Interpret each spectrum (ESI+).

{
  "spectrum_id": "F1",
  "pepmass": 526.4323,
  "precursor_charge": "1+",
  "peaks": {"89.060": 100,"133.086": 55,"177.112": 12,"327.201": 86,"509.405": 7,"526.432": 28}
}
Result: Likely formula C27H56O8 ([M+NH4]+, ion C27H60NO8+). Likely class: Organooxygen compounds. Retention 5.7 min.
Fragment ions: 327.201 = C14H31O8+; 509.405 = C27H57O8+ (NH3 lost); 526.432 = C27H60NO8+ precursor
Ranked candidates for C27H56O8 [M+NH4]+: CCCCCCCCCCCCCOCCOCCOCCOCCOCCOCCOCCO 0.19; CCCCCCCCCCCC(C)OCCOCCOCCOCCOCCOCCOCCO (in silico) 0.10; other 0.71

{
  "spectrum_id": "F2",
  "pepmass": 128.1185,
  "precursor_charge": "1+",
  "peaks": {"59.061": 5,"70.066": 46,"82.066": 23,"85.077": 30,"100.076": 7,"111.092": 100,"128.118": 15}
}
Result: Likely formula C6H13N3 ([M+H]+, ion C6H14N3+). Retention 6.2 min.
Fragment ions: 59.061 = C2H7N2+ (C4H7N lost); 70.066 = C4H8N+ (C2H6N2 lost); 82.066 = C5H8N+ (CH6N2 lost); 85.077 = C4H9N2+ (C2H5N lost); 111.092 = C6H11N2+ (NH3 lost); 128.118 = C6H14N3+ precursor
Ranked candidates for C6H13N3 [M+H]+: 2-(2-methyl-4,5-dihydroimidazol-1-yl)ethanamine, CC1=NCCN1CCN 0.23; (2-methyl-1,4,5,6-tetrahydropyrimidin-6-yl)methanamine, CC1=NCCC(CN)N1 0.06; 2,6-dimethyl-1,4,5,6-tetrahydropyrimidin-4-amine, CC1=NC(N)CC(C)N1 0.04; other 0.67

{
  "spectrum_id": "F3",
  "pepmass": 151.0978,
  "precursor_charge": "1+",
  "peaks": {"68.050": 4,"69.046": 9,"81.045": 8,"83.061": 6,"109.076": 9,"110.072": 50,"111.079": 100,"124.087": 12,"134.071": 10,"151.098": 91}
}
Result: Composition C7H11N4+; not identified further. Retention 8.3 min.
Fragment ions: 68.050 = C4H6N+ (C3H5N3 lost); 69.046 = C3H5N2+ (C4H6N2 lost); 81.045 = C4H5N2+ (C3H6N2 lost); 83.061 = C4H7N2+ (C3H4N2 lost); 109.076 = C6H9N2+ (CH2N2 lost); 110.072 = C5H8N3+ (C2H3N lost); 124.087 = C6H10N3+ (HCN lost); 134.071 = C7H8N3+ (NH3 lost); 151.098 = C7H11N4+ precursor

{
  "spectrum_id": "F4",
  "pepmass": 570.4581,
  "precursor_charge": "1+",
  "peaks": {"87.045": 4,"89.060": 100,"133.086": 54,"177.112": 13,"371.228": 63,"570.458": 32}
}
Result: Likely formula C29H60O9 ([M+NH4]+, ion C29H64NO9+). Likely class: Organooxygen compounds. Retention 5.7 min.
Fragment ions: 87.045 = C4H7O2+; 89.060 = C4H9O2+; 133.086 = C6H13O3+; 177.112 = C8H17O4+; 371.228 = C16H35O9+; 570.458 = C29H64NO9+ precursor
Ranked candidates for C29H60O9 [M+NH4]+: CCCCCCCCCCCC(C)OCCOCCOCCOCCOCCOCCOCCOCCO 0.26; CCCCCCCCCCCCCOCCOCCOCCOCCOCCOCCOCCOCCO 0.14; CCCCCCCCCCC(CC)OCCOCCOCCOCCOCCOCCOCCOCCO (in silico) 0.04; CCCCCCC(CCCCCC)OCCOCCOCCOCCOCCOCCOCCOCCO (in silico) 0.03; other 0.53

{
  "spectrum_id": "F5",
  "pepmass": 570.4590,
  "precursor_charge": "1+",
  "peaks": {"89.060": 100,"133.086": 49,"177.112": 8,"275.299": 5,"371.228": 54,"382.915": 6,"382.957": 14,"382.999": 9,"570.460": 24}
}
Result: Likely formula C29H60O9 ([M+NH4]+, ion C29H64NO9+). Likely class: Organooxygen compounds. Retention 6.8 min.
Fragment ions: 89.060 = C4H9O2+; 133.086 = C6H13O3+; 177.112 = C8H17O4+; 371.228 = C16H35O9+; 570.460 = C29H64NO9+ precursor
Ranked candidates for C29H60O9 [M+NH4]+: CCCCCCCCCCCC(C)OCCOCCOCCOCCOCCOCCOCCOCCO 0.26; CCCCCCCCCCCCCOCCOCCOCCOCCOCCOCCOCCOCCO 0.14; CCCCCCCCCCC(CC)OCCOCCOCCOCCOCCOCCOCCOCCO (in silico) 0.04; CCCCCCC(CCCCCC)OCCOCCOCCOCCOCCOCCOCCOCCO (in silico) 0.03; other 0.53

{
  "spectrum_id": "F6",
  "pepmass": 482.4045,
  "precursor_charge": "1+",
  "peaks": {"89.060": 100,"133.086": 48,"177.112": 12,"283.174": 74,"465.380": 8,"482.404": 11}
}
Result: Likely formula C25H52O7 ([M+NH4]+, ion C25H56NO7+). Likely class: Organooxygen compounds. Retention 5.7 min.
Fragment ions: 465.380 = C25H53O7+ (NH3 lost); 482.404 = C25H56NO7+ precursor
Ranked candidates for C25H52O7 [M+NH4]+: CCCCCCCCCCCCCOCCOCCOCCOCCOCCOCCO 0.28; CCCCCCCCCCCC(C)OCCOCCOCCOCCOCCOCCO (in silico) 0.06; other 0.66

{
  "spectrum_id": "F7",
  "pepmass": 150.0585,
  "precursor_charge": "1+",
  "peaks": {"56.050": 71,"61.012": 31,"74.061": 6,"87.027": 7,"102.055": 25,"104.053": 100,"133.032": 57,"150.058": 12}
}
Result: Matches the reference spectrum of Methionine. Formula C5H11NO2S, ion [M+H]+, structure CSCCC(N)C(=O)O. Belongs to Carboxylic acids and derivatives. Retention 5.0 min.
Fragment ions: 56.050 = C3H6N+ (C2H6O2S lost); 61.012 = C2H5S+ (C3H7NO2 lost); 74.061 = C3H8NO+ (C2H4OS lost); 87.027 = C4H7S+ (CH5NO2 lost); 102.055 = C4H8NO2+ (CH4S lost); 104.053 = C4H10NS+ (CH2O2 lost); 133.032 = C5H9O2S+ (NH3 lost); 150.058 = C5H12NO2S+ precursor

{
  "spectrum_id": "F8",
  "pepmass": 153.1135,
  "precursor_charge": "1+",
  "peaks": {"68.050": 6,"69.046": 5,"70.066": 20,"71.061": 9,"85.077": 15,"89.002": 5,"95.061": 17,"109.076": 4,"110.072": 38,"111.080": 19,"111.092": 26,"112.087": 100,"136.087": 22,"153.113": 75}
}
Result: Composition C7H13N4+; not identified further. Retention 6.9 min.
Fragment ions: 68.050 = C4H6N+ (C3H7N3 lost); 69.046 = C3H5N2+ (C4H8N2 lost); 70.066 = C4H8N+ (C3H5N3 lost); 71.061 = C3H7N2+ (C4H6N2 lost); 85.077 = C4H9N2+ (C3H4N2 lost); 95.061 = C5H7N2+ (C2H6N2 lost); 109.076 = C6H9N2+ (CH4N2 lost); 110.072 = C5H8N3+ (C2H5N lost); 111.092 = C6H11N2+ (CH2N2 lost); 112.087 = C5H10N3+ (C2H3N lost); 136.087 = C7H10N3+ (NH3 lost); 153.113 = C7H13N4+ precursor

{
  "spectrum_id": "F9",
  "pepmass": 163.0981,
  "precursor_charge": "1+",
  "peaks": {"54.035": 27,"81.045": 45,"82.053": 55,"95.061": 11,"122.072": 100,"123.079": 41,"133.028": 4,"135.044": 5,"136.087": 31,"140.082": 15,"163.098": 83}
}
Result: Composition C8H11N4+; not identified further. Retention 7.2 min.
Fragment ions: 54.035 = C3H4N+; 81.045 = C4H5N2+ (C4H6N2 lost); 95.061 = C5H7N2+ (C3H4N2 lost); 122.072 = C6H8N3+ (C2H3N lost); 123.079 = C6H9N3+•; 136.087 = C7H10N3+ (HCN lost); 163.098 = C8H11N4+ precursor

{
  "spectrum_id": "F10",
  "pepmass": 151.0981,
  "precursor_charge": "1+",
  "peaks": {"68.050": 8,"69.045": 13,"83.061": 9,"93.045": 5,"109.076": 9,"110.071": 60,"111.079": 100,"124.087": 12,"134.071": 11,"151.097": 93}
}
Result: Composition C7H11N4+; not identified further. Retention 7.3 min.
Fragment ions: 68.050 = C4H6N+ (C3H5N3 lost); 69.045 = C3H5N2+ (C4H6N2 lost); 83.061 = C4H7N2+ (C3H4N2 lost); 93.045 = C5H5N2+ (C2H6N2 lost); 109.076 = C6H9N2+ (CH2N2 lost); 110.071 = C5H8N3+ (C2H3N lost); 124.087 = C6H10N3+ (HCN lost); 134.071 = C7H8N3+ (NH3 lost); 151.097 = C7H11N4+ precursor

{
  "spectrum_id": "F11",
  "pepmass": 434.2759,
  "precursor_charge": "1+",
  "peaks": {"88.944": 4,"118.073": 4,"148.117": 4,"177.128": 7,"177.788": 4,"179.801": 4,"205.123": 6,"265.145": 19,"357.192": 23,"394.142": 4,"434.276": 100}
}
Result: Unassigned. Retention 3.8 min.

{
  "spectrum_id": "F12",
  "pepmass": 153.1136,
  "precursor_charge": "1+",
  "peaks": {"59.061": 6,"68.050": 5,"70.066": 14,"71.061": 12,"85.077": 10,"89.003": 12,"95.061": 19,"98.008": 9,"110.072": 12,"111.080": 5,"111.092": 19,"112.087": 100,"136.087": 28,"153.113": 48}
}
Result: Composition C7H13N4+; not identified further. Retention 7.6 min.
Fragment ions: 59.061 = C2H7N2+ (C5H6N2 lost); 68.050 = C4H6N+ (C3H7N3 lost); 70.066 = C4H8N+ (C3H5N3 lost); 71.061 = C3H7N2+ (C4H6N2 lost); 85.077 = C4H9N2+ (C3H4N2 lost); 95.061 = C5H7N2+ (C2H6N2 lost); 110.072 = C5H8N3+ (C2H5N lost); 111.092 = C6H11N2+ (CH2N2 lost); 112.087 = C5H10N3+ (C2H3N lost); 136.087 = C7H10N3+ (NH3 lost); 153.113 = C7H13N4+ precursor

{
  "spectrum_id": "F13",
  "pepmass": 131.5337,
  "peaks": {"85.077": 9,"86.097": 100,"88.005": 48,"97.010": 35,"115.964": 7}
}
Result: No confident match or formula. Retention 6.3 min.

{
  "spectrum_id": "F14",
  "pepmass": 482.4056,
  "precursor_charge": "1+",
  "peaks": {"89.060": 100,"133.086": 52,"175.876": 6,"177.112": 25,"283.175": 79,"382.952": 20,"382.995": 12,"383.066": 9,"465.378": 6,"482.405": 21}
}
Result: Likely formula C25H52O7 ([M+NH4]+, ion C25H56NO7+). Likely class: Organooxygen compounds. Retention 6.4 min.
Fragment ions: 283.175 = C12H27O7+; 465.378 = C25H53O7+ (NH3 lost); 482.405 = C25H56NO7+ precursor
Ranked candidates for C25H52O7 [M+NH4]+: CCCCCCCCCCCCCOCCOCCOCCOCCOCCOCCO 0.28; CCCCCCCCCCCC(C)OCCOCCOCCOCCOCCOCCO (in silico) 0.06; other 0.66

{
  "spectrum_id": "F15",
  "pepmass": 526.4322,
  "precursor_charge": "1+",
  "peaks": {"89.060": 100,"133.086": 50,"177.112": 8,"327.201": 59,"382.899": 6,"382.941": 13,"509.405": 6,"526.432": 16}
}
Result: Likely formula C27H56O8 ([M+NH4]+, ion C27H60NO8+). Likely class: Organooxygen compounds. Retention 7.2 min.
Fragment ions: 327.201 = C14H31O8+; 509.405 = C27H57O8+ (NH3 lost); 526.432 = C27H60NO8+ precursor
Ranked candidates for C27H56O8 [M+NH4]+: CCCCCCCCCCCCCOCCOCCOCCOCCOCCOCCOCCO 0.19; CCCCCCCCCCCC(C)OCCOCCOCCOCCOCCOCCOCCO (in silico) 0.10; other 0.71

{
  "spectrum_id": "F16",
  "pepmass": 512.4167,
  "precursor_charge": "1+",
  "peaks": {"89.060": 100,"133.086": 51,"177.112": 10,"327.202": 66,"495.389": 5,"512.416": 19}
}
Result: Likely formula C26H54O8 ([M+NH4]+, ion C26H58NO8+). Likely class: Organooxygen compounds. Retention 5.4 min.
Fragment ions: 89.060 = C4H9O2+; 133.086 = C6H13O3+; 177.112 = C8H17O4+; 327.202 = C14H31O8+; 495.389 = C26H55O8+ (NH3 lost); 512.416 = C26H58NO8+ precursor
Ranked candidates for C26H54O8 [M+NH4]+: Dodecylheptaglycol, CCCCCCCCCCCCOCCOCCOCCOCCOCCOCCOCCO 0.30; CCCCCCCCCCC(C)OCCOCCOCCOCCOCCOCCOCCO (in silico) 0.05; other 0.65

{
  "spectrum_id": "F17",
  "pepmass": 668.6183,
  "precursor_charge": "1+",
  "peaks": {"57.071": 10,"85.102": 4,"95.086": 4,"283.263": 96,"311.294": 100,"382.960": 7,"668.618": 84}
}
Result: Tentative composition C41H82NO5+. Retention 6.7 min.
Fragment ions: 57.071 = C4H9+; 85.102 = C6H13+; 95.086 = C7H11+; 283.263 = C18H35O2+; 311.294 = C20H39O2+; 668.618 = C41H82NO5+ precursor

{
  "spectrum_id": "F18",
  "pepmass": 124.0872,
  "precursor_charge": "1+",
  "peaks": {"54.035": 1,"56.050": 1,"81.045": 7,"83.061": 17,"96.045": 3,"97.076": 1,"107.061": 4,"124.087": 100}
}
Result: Composition C6H10N3+; not identified further. Retention 5.8 min.
Fragment ions: 54.035 = C3H4N+ (C3H6N2 lost); 56.050 = C3H6N+ (C3H4N2 lost); 81.045 = C4H5N2+ (C2H5N lost); 83.061 = C4H7N2+ (C2H3N lost); 97.076 = C5H9N2+ (HCN lost); 107.061 = C6H7N2+ (NH3 lost); 124.087 = C6H10N3+ precursor

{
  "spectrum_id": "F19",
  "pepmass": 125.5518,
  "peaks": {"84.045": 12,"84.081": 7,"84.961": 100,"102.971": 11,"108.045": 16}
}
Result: No confident match or formula. Retention 5.3 min.

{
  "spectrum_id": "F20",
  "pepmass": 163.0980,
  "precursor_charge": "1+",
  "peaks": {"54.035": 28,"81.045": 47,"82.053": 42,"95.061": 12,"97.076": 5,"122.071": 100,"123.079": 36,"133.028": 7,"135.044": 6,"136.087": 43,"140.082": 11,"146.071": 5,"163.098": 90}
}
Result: Composition C8H11N4+; not identified further. Retention 7.7 min.
Fragment ions: 54.035 = C3H4N+; 81.045 = C4H5N2+ (C4H6N2 lost); 95.061 = C5H7N2+ (C3H4N2 lost); 97.076 = C5H9N2+ (C3H2N2 lost); 122.071 = C6H8N3+ (C2H3N lost); 123.079 = C6H9N3+•; 136.087 = C7H10N3+ (HCN lost); 146.071 = C8H8N3+ (NH3 lost); 163.098 = C8H11N4+ precursor

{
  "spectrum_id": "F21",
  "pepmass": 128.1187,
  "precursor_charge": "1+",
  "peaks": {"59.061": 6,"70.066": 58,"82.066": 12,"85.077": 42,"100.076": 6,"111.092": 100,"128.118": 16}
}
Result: Likely formula C6H13N3 ([M+H]+, ion C6H14N3+). Retention 6.7 min.
Fragment ions: 59.061 = C2H7N2+ (C4H7N lost); 70.066 = C4H8N+ (C2H6N2 lost); 82.066 = C5H8N+ (CH6N2 lost); 85.077 = C4H9N2+ (C2H5N lost); 111.092 = C6H11N2+ (NH3 lost); 128.118 = C6H14N3+ precursor
Ranked candidates for C6H13N3 [M+H]+: 2-(2-methyl-4,5-dihydroimidazol-1-yl)ethanamine, CC1=NCCN1CCN 0.23; (2-methyl-1,4,5,6-tetrahydropyrimidin-6-yl)methanamine, CC1=NCCC(CN)N1 0.06; 2,6-dimethyl-1,4,5,6-tetrahydropyrimidin-4-amine, CC1=NC(N)CC(C)N1 0.04; other 0.67

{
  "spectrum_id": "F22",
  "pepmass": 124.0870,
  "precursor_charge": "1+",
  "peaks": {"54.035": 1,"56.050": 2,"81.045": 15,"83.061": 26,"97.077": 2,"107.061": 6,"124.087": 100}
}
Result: Composition C6H10N3+; not identified further. Retention 7.2 min.
Fragment ions: 54.035 = C3H4N+ (C3H6N2 lost); 56.050 = C3H6N+ (C3H4N2 lost); 81.045 = C4H5N2+ (C2H5N lost); 83.061 = C4H7N2+ (C2H3N lost); 97.077 = C5H9N2+ (HCN lost); 107.061 = C6H7N2+ (NH3 lost); 124.087 = C6H10N3+ precursor

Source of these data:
Sample origin: Pseudomonas aeruginosa
MS platform: Q Exactive Focus
Preparation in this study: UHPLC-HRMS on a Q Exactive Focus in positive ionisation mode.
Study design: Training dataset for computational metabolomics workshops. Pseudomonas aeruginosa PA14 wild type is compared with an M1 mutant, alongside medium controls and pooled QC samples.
Sample: strain: PA14; method: UHPLC-HRMS Q Exactive Focus positive mode; genotype: wild type
Study: PA M1 PA14 dataset workshop material
